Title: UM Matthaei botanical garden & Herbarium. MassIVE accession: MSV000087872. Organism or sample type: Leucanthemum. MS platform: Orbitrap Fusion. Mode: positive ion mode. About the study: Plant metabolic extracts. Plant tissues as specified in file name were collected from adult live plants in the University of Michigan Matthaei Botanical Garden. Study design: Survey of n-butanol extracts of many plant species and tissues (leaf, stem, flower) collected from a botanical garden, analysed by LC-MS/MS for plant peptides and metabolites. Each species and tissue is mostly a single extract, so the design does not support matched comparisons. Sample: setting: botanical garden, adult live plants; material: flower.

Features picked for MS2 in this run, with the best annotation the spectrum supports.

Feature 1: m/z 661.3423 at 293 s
- 317.2108 ... 1.000 [C20H29O3+]
- 299.2000 ... 0.949 [C20H27O2+]
- 271.2049 ... 0.769 [C19H27O+]
- 129.0545 ... 0.233 [C6H9O3+]
- 85.0289 ... 0.233 [C4H5O2+]
- 253.1948 ... 0.230 [C19H25+]
- 335.2210 ... 0.189 [C20H31O4+]
- 243.1375 ... 0.124 [C16H19O2+]
- 147.0649 ... 0.106 [C6H11O4+]
- 289.2154 ... 0.102 [C19H29O2+]
ID: Ion C32H53O14+, likely [M+H]+ of C32H52O14; structure open. Likely class: Prenol lipids.

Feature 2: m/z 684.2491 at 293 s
- 205.0857 ... 1.000 [C12H13O3+]
- 265.1065 ... 0.378 [C14H17O5+]
- 235.0963 ... 0.275 [C13H15O4+]
- 217.0856 ... 0.232 [C13H13O3+]
- 167.0702 ... 0.226 [C9H11O3+]
- 127.0390 ... 0.191 [C6H7O3+]
- 383.1494 ... 0.165 [C22H23O6+]
- 401.1589 ... 0.157 [C22H25O7+]
- 173.0597 ... 0.152 [C11H9O2+]
- 85.0288 ... 0.127 [C4H5O2+]
ID: Ion C31H42NO16+, likely [M+NH4]+ of C31H38O16; structure open.
Chance of each structure for C31H38O16 [M+NH4]+: COc1cc(C2OCC3C(c4cc(OC)c(OC5OC(COC(=O)CC(=O)O)C(O)C(O)C5O)c(OC)c4)OCC23)cc(OC)c1O (in silico) 0.22; something else 0.78

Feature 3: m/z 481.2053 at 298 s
- 481.2030 ... 1.000 [precursor]
- 289.0525 ... 0.588 [C9H14NaO9+ (loss of C13H20O)]
- 463.1952 ... 0.211 [C22H32NaO9+ (loss of H2O)]
- 437.2148 ... 0.192 [C21H34NaO8+ (loss of CO2)]
- 334.8489 ... 0.052
- 435.1257 ... 0.052
- 334.8829 ... 0.050
- 127.0383 ... 0.038 [C6H7O3+]
- 464.8188 ... 0.029
- 180.2115 ... 0.029
ID: Ion C22H34NaO10+, likely [M+Na]+ of C22H34O10; structure open.
Chance of each structure for C22H34O10 [M+Na]+: CC1=CC(O)CC(C)(C)C1C=CC(C)OC1OC(COC(=O)CC(=O)O)C(O)C(O)C1O (in silico) 0.10; CC1=C(C=CC(C)O)C(C)(C)CC(OC2OC(COC(=O)CC(=O)O)C(O)C(O)C2O)C1 (in silico) 0.04; something else 0.86

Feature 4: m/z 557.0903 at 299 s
- 557.0892 ... 1.000 [precursor]
- 309.0363 ... 0.322 [C15H10NaO6+]
- 513.0993 ... 0.246 [C23H22NaO12+ (loss of CO2)]
- 271.0415 ... 0.153 [C9H12NaO8+]
- 471.0895 ... 0.118 [C21H20NaO11+ (loss of C3H2O3)]
- 308.0290 ... 0.075 [C15H9NaO6+•]
- 227.0520 ... 0.060 [C8H12NaO6+]
- 511.7572 ... 0.015
- 241.7733 ... 0.015
- 365.9689 ... 0.015
ID: Level 3: related to the [M+Na]+ ion of Quercetin 3-O-malonylglucoside, O=C(O)CC(=O)OCC1OC(Oc2c(-c3ccc(O)c(O)c3)oc3cc(O)cc(O)c3c2=O)C(O)C(O)C1O, with -O (-15.9949 Da). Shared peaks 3, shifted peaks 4. Likely C24H22O14, observed as [M+Na]+. Treat the relationship as a lead only.

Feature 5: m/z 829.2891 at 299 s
- 829.2886 ... 1.000 [precursor]
- 667.2367 ... 0.517 [C33H40NaO13+ (loss of C6H10O5)]
- 381.1145 ... 0.158
- 163.0389 ... 0.147 [C9H7O3+]
- 205.0471 ... 0.146 [C9H10NaO4+]
- 440.1458 ... 0.131
- 395.1315 ... 0.126
- 662.7401 ... 0.073
- 694.4644 ... 0.058
- 464.1244 ... 0.057
ID: Ion C39H50NaO18+, likely [M+Na]+ of C39H50O18; structure open.
Chance of each structure for C39H50O18 [M+Na]+: COc1cc(C2OCC3C(c4cc(OC)c(OC(CO)C(O)c5cc(OC)c(OC6OC(CO)C(O)C(O)C6O)c(OC)c5)c(OC)c4)OCC23)cc(OC)c1O 0.29; COc1cc(C(O)C(CO)Oc2c(OC)cc(C3OCC4C(c5cc(OC)c(OC6OC(CO)C(O)C(O)C6O)c(OC)c5)OCC34)cc2OC)cc(OC)c1O 0.07; COc1cc(C2OCC3C(c4cc(OC)c(OC(CO)C(O)c5ccc(OC)c(OC6OC(CO)C(O)C(O)C6O)c5OC)c(OC)c4)OCC23)cc(OC)c1O (in silico) 0.03; something else 0.61

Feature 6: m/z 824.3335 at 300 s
- 209.0804 ... 1.000 [C11H13O4+]
- 191.0701 ... 0.455 [C11H11O3+]
- 181.0495 ... 0.224 [C9H9O4+]
- 177.0544 ... 0.183 [C10H9O3+]
- 417.1549 ... 0.145 [C22H25O8+]
- 181.0856 ... 0.143 [C10H13O3+]
- 263.0909 ... 0.136 [C14H15O5+]
- 167.0701 ... 0.107 [C9H11O3+]
- 385.1275 ... 0.099 [C21H21O7+]
- 149.0593 ... 0.080 [C9H9O2+]
ID: Ion C39H54NO18+, likely [M+NH4]+ of C39H50O18; structure open.
Chance of each structure for C39H50O18 [M+NH4]+: COc1cc(C2OCC3C(c4cc(OC)c(OC(CO)C(O)c5cc(OC)c(OC6OC(CO)C(O)C(O)C6O)c(OC)c5)c(OC)c4)OCC23)cc(OC)c1O 0.09; COc1cc(C(O)C(CO)Oc2c(OC)cc(C3OCC4C(c5cc(OC)c(OC6OC(CO)C(O)C(O)C6O)c(OC)c5)OCC34)cc2OC)cc(OC)c1O 0.07; something else 0.84

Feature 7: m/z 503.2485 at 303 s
- 225.1845 ... 1.000 [C14H25O2+]
- 207.1740 ... 0.913 [C14H23O+]
- 201.1635 ... 0.516 [C15H21+]
- 189.1634 ... 0.421 [C14H21+]
- 161.1323 ... 0.330 [C12H17+]
- 219.1741 ... 0.320 [C15H23O+]
- 85.0289 ... 0.237 [C4H5O2+]
- 127.0390 ... 0.231 [C6H7O3+]
- 237.1848 ... 0.183 [C15H25O2+]
- 85.0653 ... 0.148 [C5H9O+]
ID: Ion C24H39O11+, likely [M+H]+ of C24H38O11; structure open.

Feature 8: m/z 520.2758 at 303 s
- 225.1844 ... 1.000 [C14H25O2+]
- 207.1741 ... 0.989 [C14H23O+]
- 201.1635 ... 0.616 [C15H21+]
- 219.1737 ... 0.475 [C15H23O+]
- 189.1635 ... 0.454 [C14H21+]
- 161.1322 ... 0.411 [C12H17+]
- 85.0652 ... 0.279 [C5H9O+]
- 237.1839 ... 0.236 [C15H25O2+]
- 255.1949 ... 0.224 [C15H27O3+]
- 127.0390 ... 0.204 [C6H7O3+]
ID: Ion C24H42NO11+, likely [M+NH4]+ of C24H38O11; structure open.

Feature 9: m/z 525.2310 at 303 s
- 525.2300 ... 1.000 [precursor]
- 481.2404 ... 0.434 [C23H38NaO9+ (loss of CO2)]
- 289.0525 ... 0.277 [C9H14NaO9+]
- 439.2300 ... 0.085 [C21H36NaO8+ (loss of C3H2O3)]
- 277.1772 ... 0.057 [C15H26NaO3+]
- 287.0369 ... 0.026 [C9H12NaO9+]
- 245.0628 ... 0.023 [C8H14NaO7+]
- 259.1667 ... 0.020 [C15H24NaO2+]
ID: Ion C24H38NaO11+, likely [M+Na]+ of C24H38O11; structure open.

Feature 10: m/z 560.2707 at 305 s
- 127.0389 ... 1.000 [C6H7O3+]
- 85.0288 ... 0.668 [C4H5O2+]
- 145.0495 ... 0.542 [C6H9O4+]
- 105.0183 ... 0.474 [C3H5O4+]
- 131.0853 ... 0.404 [C10H11+]
- 159.0286 ... 0.379 [C6H7O5+]
- 91.0546 ... 0.307 [C7H7+]
- 97.0287 ... 0.297 [C5H5O2+]
- 231.0501 ... 0.288 [C9H11O7+]
- 109.0285 ... 0.271 [C6H5O2+]
ID: Ion C26H42NO12+, likely [M+NH4]+ of C26H38O12; structure open.

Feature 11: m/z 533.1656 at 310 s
- 323.0906 ... 1.000 [C19H15O5+]
- 162.0672 ... 0.996 [C10H10O2+•]
- 341.1013 ... 0.694 [C19H17O6+ (loss of C7H12O6)]
- 161.0594 ... 0.340 [C10H9O2+]
- 177.0542 ... 0.251 [C10H9O3+]
- 137.0595 ... 0.185 [C8H9O2+]
- 311.0906 ... 0.084 [C18H15O5+]
- 150.0671 ... 0.078
- 178.0623 ... 0.076
- 321.1117 ... 0.057 [C20H17O4+]
ID: Ion C26H29O12+, likely [M+H]+ of C26H28O12; structure open.

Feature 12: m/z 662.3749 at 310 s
- 301.2158 ... 1.000 [C20H29O2+]
- 129.0544 ... 0.249 [C6H9O3+]
- 255.2101 ... 0.192 [C19H27+]
- 85.0288 ... 0.129 [C4H5O2+]
- 147.0656 ... 0.075 [C6H11O4+]
- 273.2213 ... 0.072 [C19H29O+]
- 83.0495 ... 0.070 [C5H7O+]
- 266.3172 ... 0.064
- 71.0499 ... 0.064 [C4H7O+]
- 72.0665 ... 0.063
ID: Ion C32H56NO13+, likely [M+NH4]+ of C32H52O13; structure open.

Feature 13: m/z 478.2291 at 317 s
- 195.1377 ... 1.000 [C12H19O2+]
- 135.1167 ... 0.637 [C10H15+]
- 127.0389 ... 0.466 [C6H7O3+]
- 105.0184 ... 0.451 [C3H5O4+]
- 85.0288 ... 0.370 [C4H5O2+]
- 177.1272 ... 0.263 [C12H17O+]
- 231.0495 ... 0.238 [C9H11O7+]
- 145.0493 ... 0.216 [C6H9O4+]
- 109.0286 ... 0.161 [C6H5O2+]
- 97.0286 ... 0.112 [C5H5O2+]
ID: Ion C21H36NO11+, likely [M+NH4]+ of C21H32O11; structure open.
Chance of each structure for C21H32O11 [M+NH4]+: CCC=CCC1C(CC(=O)O)CCC1OC1OC(COC(=O)CC(=O)O)C(O)C(O)C1O (in silico) 0.12; something else 0.88

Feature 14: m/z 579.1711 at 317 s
- 285.0753 ... 1.000 [C16H13O5+]
- 447.1280 ... 0.200 [C22H23O10+ (loss of C5H8O4)]
- 271.0598 ... 0.110 [C15H11O5+]
- 84.0813 ... 0.082
ID: Ion C27H31O14+, likely [M+H]+ of C27H30O14; structure open.

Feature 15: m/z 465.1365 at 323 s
- 465.1361 ... 1.000 [precursor]
- 421.1461 ... 0.582 [C19H26NaO9+ (loss of CO2)]
- 217.0832 ... 0.177 [C11H14NaO3+]
- 379.1356 ... 0.112 [C17H24NaO8+ (loss of C3H2O3)]
- 216.0755 ... 0.066 [C11H13NaO3+•]
- 271.0418 ... 0.063 [C9H12NaO8+ (loss of C11H14O3)]
- 227.0520 ... 0.041 [C8H12NaO6+]
ID: Ion C20H26NaO11+, likely [M+Na]+ of C20H26O11; structure open.
Chance of each structure for C20H26O11 [M+Na]+: CC=Cc1cc(OC)c(OC2OC(COC(=O)CC(=O)O)C(O)C(O)C2O)c(OC)c1 (in silico) 0.18; something else 0.82

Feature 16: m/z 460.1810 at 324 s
- 195.1013 ... 1.000 [C11H15O3+]
- 127.0389 ... 0.471 [C6H7O3+]
- 85.0288 ... 0.366 [C4H5O2+]
- 145.0493 ... 0.273 [C6H9O4+]
- 105.0184 ... 0.245 [C3H5O4+]
- 109.0285 ... 0.161 [C6H5O2+]
- 159.0285 ... 0.147 [C6H7O5+]
- 163.0751 ... 0.143 [C10H11O2+]
- 97.0287 ... 0.129 [C5H5O2+]
- 231.0495 ... 0.123 [C9H11O7+]
ID: Ion C20H30NO11+, likely [M+NH4]+ of C20H26O11; structure open.
Chance of each structure for C20H26O11 [M+NH4]+: C=CCc1cc(OC)c(OC2OC(COC(=O)CC(=O)O)C(O)C(O)C2O)c(OC)c1 (in silico) 0.11; something else 0.89

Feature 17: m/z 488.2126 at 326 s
- 127.0389 ... 1.000 [C6H7O3+]
- 145.0493 ... 0.975 [C6H9O4+]
- 103.0392 ... 0.486 [C4H7O3+]
- 163.0598 ... 0.474 [C6H11O5+]
- 85.0288 ... 0.398 [C4H5O2+]
- 271.0813 ... 0.187 [C12H15O7+]
- 97.0287 ... 0.161 [C5H5O2+]
- 289.0912 ... 0.112 [C12H17O8+ (loss of C10H17NO3)]
- 109.0286 ... 0.104 [C6H5O2+]
- 187.0598 ... 0.078
ID: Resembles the [M+NH4]+ spectrum of 2-(hydroxymethyl)-6-[[3,4,5-trihydroxy-6-(4-prop-2-enylphenoxy)oxan-2-yl]methoxy]oxane-3,4,5-triol (C=CCc1ccc(OC2OC(COC3OC(CO)C(O)C(O)C3O)C(O)C(O)C2O)cc1, m/z 476.2126); the precursor differs by +C. (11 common, 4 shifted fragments) Likely C22H30O11, observed as [M+NH4]+. The scaffold is a hypothesis.

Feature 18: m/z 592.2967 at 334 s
- 291.1949 ... 1.000 [C18H27O3+]
- 273.1839 ... 0.395 [C18H25O2+]
- 203.1422 ... 0.209 [C14H19O+]
- 285.0757 ... 0.201 [C16H13O5+]
- 163.1115 ... 0.181 [C11H15O+]
- 123.0804 ... 0.148 [C8H11O+]
- 127.0388 ... 0.120 [C6H7O3+]
- 85.0287 ... 0.119 [C4H5O2+]
- 334.8979 ... 0.108
- 255.1735 ... 0.104 [C18H23O+]
ID: Ion C27H46NO13+, likely [M+NH4]+ of C27H42O13; structure open.

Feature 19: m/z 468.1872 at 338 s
- 67.0185 ... 1.000 [C4H3O+]
- 141.0697 ... 0.952 [C11H9+]
- 105.0185 ... 0.835 [C3H5O4+]
- 127.0390 ... 0.671 [C6H7O3+]
- 157.0647 ... 0.507 [C11H9O+]
- 145.0494 ... 0.467 [C6H9O4+]
- 129.0698 ... 0.434 [C10H9+]
- 85.0289 ... 0.432 [C4H5O2+]
- 128.0621 ... 0.414 [C10H8+•]
- 185.0957 ... 0.412 [C13H13O+]
ID: Ion C22H30NO10+, likely [M+NH4]+ of C22H26O10; structure open.

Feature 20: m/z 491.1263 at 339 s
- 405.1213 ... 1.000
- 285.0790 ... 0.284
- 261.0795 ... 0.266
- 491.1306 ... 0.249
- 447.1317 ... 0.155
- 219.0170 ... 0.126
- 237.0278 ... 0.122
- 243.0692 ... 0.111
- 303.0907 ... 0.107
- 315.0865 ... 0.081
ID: Unknown.

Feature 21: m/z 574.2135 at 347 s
- 127.0390 ... 1.000 [C6H7O3+]
- 85.0289 ... 0.854 [C4H5O2+]
- 375.0913 ... 0.438 [C15H19O11+ (loss of C10H17NO3)]
- 231.0497 ... 0.308 [C9H11O7+]
- 109.0286 ... 0.259 [C6H5O2+]
- 187.0600 ... 0.192 [C8H11O5+]
- 213.0392 ... 0.185 [C9H9O6+]
- 291.0715 ... 0.179 [C11H15O9+]
- 145.0494 ... 0.156 [C6H9O4+]
- 103.0392 ... 0.154 [C4H7O3+]
ID: Ion C25H36NO14+, likely [M+NH4]+ of C25H32O14; structure open.

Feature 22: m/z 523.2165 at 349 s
- 289.0526 ... 1.000 [C9H14NaO9+]
- 523.2115 ... 0.186 [precursor]
- 287.0365 ... 0.135 [C9H12NaO9+]
- 245.0632 ... 0.107 [C8H14NaO7+]
- 455.1944 ... 0.083 [C22H31O10+ (loss of C2H5NaO)]
- 437.1823 ... 0.076 [C22H29O9+ (loss of C2H7NaO2)]
ID: Ion C24H36NaO11+, likely [M+Na]+ of C24H36O11; structure open.

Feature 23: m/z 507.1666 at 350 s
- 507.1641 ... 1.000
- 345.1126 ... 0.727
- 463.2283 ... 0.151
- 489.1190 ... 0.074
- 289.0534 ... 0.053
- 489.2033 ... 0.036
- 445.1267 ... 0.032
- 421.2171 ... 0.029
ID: Unknown.

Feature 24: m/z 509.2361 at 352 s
- 289.0524 ... 1.000 [C9H14NaO9+]
- 509.2352 ... 0.479 [precursor]
- 287.0369 ... 0.155 [C9H12NaO9+]
- 245.0627 ... 0.089 [C8H14NaO7+]
- 465.2455 ... 0.087 [C23H38NaO8+ (loss of CO2)]
- 491.2246 ... 0.042 [C24H36NaO9+ (loss of H2O)]
ID: Ion C24H38NaO10+, likely [M+Na]+ of C24H38O10; structure open.

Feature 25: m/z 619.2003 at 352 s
- 575.2093 ... 1.000 [C27H36NaO12+ (loss of CO2)]
- 619.1970 ... 0.678 [precursor]
- 513.2084 ... 0.234 [C26H34NaO9+ (loss of C2H2O5)]
- 413.1564 ... 0.172 [C21H26NaO7+]
- 533.1989 ... 0.081 [C25H34NaO11+ (loss of C3H2O3)]
- 431.1670 ... 0.071 [C21H28NaO8+ (loss of C7H8O6)]
- 473.1773 ... 0.067 [C23H30NaO9+ (loss of C5H6O5)]
- 371.0940 ... 0.050 [C14H20NaO10+]
- 515.1866 ... 0.049 [C25H32NaO10+ (loss of C3H4O4)]
- 557.1964 ... 0.044 [C27H34NaO11+ (loss of CH2O3)]
ID: Ion C28H36NaO14+, likely [M+Na]+ of C28H36O14; structure open.

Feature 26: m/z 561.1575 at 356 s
- 473.1775 ... 1.000 [C23H30NaO9+ (loss of C2O4)]
- 561.1569 ... 0.628 [precursor]
- 517.1673 ... 0.520 [C24H30NaO11+ (loss of CO2)]
- 431.1669 ... 0.391 [C21H28NaO8+ (loss of C4H2O5)]
- 269.1143 ... 0.189 [C15H18NaO3+]
- 475.1568 ... 0.095 [C22H28NaO10+ (loss of C3H2O3)]
- 313.1039 ... 0.093 [C16H18NaO5+]
- 413.1562 ... 0.087 [C21H26NaO7+ (loss of C4H4O6)]
- 271.0420 ... 0.076 [C9H12NaO8+]
- 227.1035 ... 0.044 [C13H16NaO2+]
ID: Ion C25H30NaO13+, likely [M+Na]+ of C25H30O13; structure open.

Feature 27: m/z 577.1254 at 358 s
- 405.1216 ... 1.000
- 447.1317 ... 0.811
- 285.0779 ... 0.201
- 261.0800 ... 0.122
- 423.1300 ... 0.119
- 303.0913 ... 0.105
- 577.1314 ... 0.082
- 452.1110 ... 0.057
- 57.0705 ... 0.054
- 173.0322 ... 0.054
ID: No annotation.

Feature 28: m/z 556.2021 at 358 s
- 187.1114 ... 1.000 [C13H15O+]
- 103.0543 ... 0.290 [C8H7+]
- 119.0490 ... 0.271 [C8H7O+]
- 85.0288 ... 0.238 [C4H5O2+]
- 131.0856 ... 0.202 [C10H11+]
- 127.0390 ... 0.187 [C6H7O3+]
- 211.1115 ... 0.128 [C15H15O+]
- 117.0703 ... 0.126 [C9H9+]
- 159.0803 ... 0.126 [C11H11O+]
- 105.0185 ... 0.119 [C3H5O4+]
ID: Ion C25H34NO13+, likely [M+NH4]+ of C25H30O13; structure open.

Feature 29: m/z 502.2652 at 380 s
- 147.1167 ... 1.000 [C11H15+]
- 149.1323 ... 0.547 [C11H17+]
- 127.0389 ... 0.461 [C6H7O3+]
- 191.1794 ... 0.384 [C14H23+]
- 85.0288 ... 0.234 [C4H5O2+]
- 145.0493 ... 0.232 [C6H9O4+]
- 219.1739 ... 0.220 [C15H23O+]
- 201.1637 ... 0.175 [C15H21+]
- 109.0286 ... 0.171 [C6H5O2+]
- 105.0185 ... 0.155 [C3H5O4+]
ID: Ion C24H40NO10+, likely [M+NH4]+ of C24H36O10; structure open.

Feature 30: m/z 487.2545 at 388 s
- 221.1897 ... 1.000 [C15H25O+]
- 203.1791 ... 0.353 [C15H23+]
- 127.0390 ... 0.314 [C6H7O3+]
- 85.0288 ... 0.286 [C4H5O2+]
- 239.1999 ... 0.256 [C15H27O2+]
- 145.0493 ... 0.156 [C6H9O4+]
- 105.0185 ... 0.142 [C3H5O4+]
- 137.1325 ... 0.115 [C10H17+]
- 109.0286 ... 0.101 [C6H5O2+]
- 109.1013 ... 0.094 [C8H13+]
ID: The ion is C24H39O10+.

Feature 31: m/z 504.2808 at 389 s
- 221.1897 ... 1.000 [C15H25O+]
- 203.1792 ... 0.541 [C15H23+]
- 127.0389 ... 0.333 [C6H7O3+]
- 85.0288 ... 0.302 [C4H5O2+]
- 239.2000 ... 0.239 [C15H27O2+]
- 145.0493 ... 0.175 [C6H9O4+]
- 105.0185 ... 0.169 [C3H5O4+]
- 147.1166 ... 0.167 [C11H15+]
- 95.0858 ... 0.151 [C7H11+]
- 109.0286 ... 0.127 [C6H5O2+]
ID: Ion C24H42NO10+, likely [M+NH4]+ of C24H38O10; structure open.

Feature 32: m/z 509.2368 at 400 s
- 509.2351 ... 1.000 [precursor]
- 289.0524 ... 0.355 [C9H14NaO9+]
- 465.2461 ... 0.250 [C23H38NaO8+ (loss of CO2)]
- 287.0366 ... 0.128 [C9H12NaO9+]
- 491.2253 ... 0.097 [C24H36NaO9+ (loss of H2O)]
- 334.9590 ... 0.047
- 245.0632 ... 0.036 [C8H14NaO7+]
- 447.2354 ... 0.030 [C23H36NaO7+ (loss of CH2O3)]
- 334.9983 ... 0.026
- 243.0477 ... 0.025 [C8H12NaO7+]
ID: Ion C24H38NaO10+, likely [M+Na]+ of C24H38O10; structure open.

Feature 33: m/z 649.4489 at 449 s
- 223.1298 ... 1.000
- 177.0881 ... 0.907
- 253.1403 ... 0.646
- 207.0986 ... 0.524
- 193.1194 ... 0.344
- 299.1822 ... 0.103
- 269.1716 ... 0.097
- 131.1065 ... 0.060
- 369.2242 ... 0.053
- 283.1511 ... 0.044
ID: Unassigned.

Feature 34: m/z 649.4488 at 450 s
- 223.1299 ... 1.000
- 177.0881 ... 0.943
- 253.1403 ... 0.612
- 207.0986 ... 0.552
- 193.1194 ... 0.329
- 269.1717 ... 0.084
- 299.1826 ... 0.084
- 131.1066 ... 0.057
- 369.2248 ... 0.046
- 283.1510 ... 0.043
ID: Unknown.

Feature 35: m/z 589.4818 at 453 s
- 313.2731 ... 1.000 [C19H37O3+]
- 259.2052 ... 0.955 [C18H27O+]
- 333.2417 ... 0.467 [C21H33O3+]
- 241.1946 ... 0.417 [C18H25+]
- 161.1322 ... 0.315 [C12H17+]
- 147.1165 ... 0.288 [C11H15+]
- 133.1011 ... 0.188 [C10H13+]
- 95.0858 ... 0.185 [C7H11+]
- 175.1479 ... 0.148 [C13H19+]
- 81.0703 ... 0.146 [C6H9+]
ID: Ion C37H65O5+, likely [M+H]+ of C37H64O5; structure open.

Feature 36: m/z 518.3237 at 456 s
- 184.0730 ... 1.000 [C5H15NO4P+]
- 104.1072 ... 0.797 [C5H14NO+]
- 518.3234 ... 0.277 [precursor]
- 500.3125 ... 0.090 [C26H47NO6P+ (loss of H2O)]
- 86.0968 ... 0.069 [C5H12N+]
ID: Fragments are those of a lysophosphatidylcholine. Mass fits LPC 18:3, C26H48NO7P, as [M+H]+.

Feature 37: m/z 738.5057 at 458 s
- 597.4868 ... 1.000
- 95.0858 ... 0.111 [C7H11+]
- 81.0704 ... 0.102 [C6H9+]
- 474.3770 ... 0.082
- 67.0548 ... 0.076 [C5H7+]
- 121.1012 ... 0.073 [C9H13+]
- 304.2627 ... 0.066 [C20H34NO+]
- 93.0702 ... 0.061 [C7H9+]
- 109.1014 ... 0.059 [C8H13+]
- 306.2784 ... 0.057 [C20H36NO+]
ID: Lipid: PE 36:5 (C41H72NO8P, [M+H]+). Only the total of carbons and double bonds is known.

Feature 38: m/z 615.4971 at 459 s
- 615.4967 ... 1.000 [precursor]
- 337.2727 ... 0.207 [C21H37O3+]
- 95.0858 ... 0.161 [C7H11+]
- 335.2571 ... 0.153 [C21H35O3+]
- 81.0703 ... 0.148 [C6H9+]
- 261.2209 ... 0.146 [C18H29O+]
- 597.4864 ... 0.134 [C39H65O4+ (loss of H2O)]
- 109.1012 ... 0.126 [C8H13+]
- 339.2887 ... 0.118 [C21H39O3+]
- 121.1013 ... 0.113 [C9H13+]
ID: Ion C39H67O5+, likely [M+H]+ of C39H66O5; structure open.
